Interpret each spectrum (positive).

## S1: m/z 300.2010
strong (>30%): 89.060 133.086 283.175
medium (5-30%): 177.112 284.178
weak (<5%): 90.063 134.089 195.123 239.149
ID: Hexaethylene glycol, OCCOCCOCCOCCOCCOCCO; C12H26O7, [M+NH4]+. No standard was run. (p = 0.94). RT 1.5 min.
Possible structures for C12H26O7 [M+NH4]+ (probability): 94% Hexaethylene glycol, OCCOCCOCCOCCOCCOCCO | 6% none of these
Fragment ions: 89.060 C4H9O2+ (*CCOCCO) | 133.086 C6H13O3+ (*CCOCCOCCO) | 283.175 C12H27O7+ loss of NH3

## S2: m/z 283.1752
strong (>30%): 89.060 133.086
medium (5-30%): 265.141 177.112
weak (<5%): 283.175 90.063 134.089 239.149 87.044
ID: [M+H]+ of Hexaethylene glycol (C12H26O7); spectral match. OCCOCCOCCOCCOCCOCCO Co-elutes with S1, which gives this ion as a fragment: possibly formed in the source. RT 1.6 min.
Fragment ions: 87.044 C4H7O2+ | 89.060 C4H9O2+ (*CCOCCO) | 133.086 C6H13O3+ (*CCOCCOCCO) | 177.112 C8H17O4+ (*CCOCCOCCOCCO) | 239.149 C10H23O6+ loss of C2H4O | 283.175 C12H27O7+ precursor

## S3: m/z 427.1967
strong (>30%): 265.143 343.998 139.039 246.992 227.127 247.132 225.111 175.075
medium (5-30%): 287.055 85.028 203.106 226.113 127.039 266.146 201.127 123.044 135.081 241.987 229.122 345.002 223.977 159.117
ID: C21H31O9+; most likely C21H30O9 as [M+H]+. No structure assigned. (p = 0.95). RT 1.6 min.
Fragment ions: 85.028 C4H5O2+ | 123.044 C7H7O2+ | 127.039 C6H7O3+ | 135.081 C9H11O+ | 139.039 C7H7O3+ | 159.117 C12H15+ | 175.075 C11H11O2+ | 201.127 C14H17O+ | 203.106 C13H15O2+ | 225.111 C12H17O4+ | 229.122 C15H17O2+ | 247.132 C15H19O3+ | 265.143 C15H21O4+

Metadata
Organism: Homo sapiens
Mass spectrometer: Q Exactive
Study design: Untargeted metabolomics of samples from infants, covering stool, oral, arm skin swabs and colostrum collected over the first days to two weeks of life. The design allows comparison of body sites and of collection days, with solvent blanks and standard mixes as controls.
This injection: extract: ethanol-water (9:1); method: C18 reverse phase, positive ESI, Q Exactive; material: oral cavity swab; time: day 1
Keywords: SEED, untargeted metabolomics, fecal
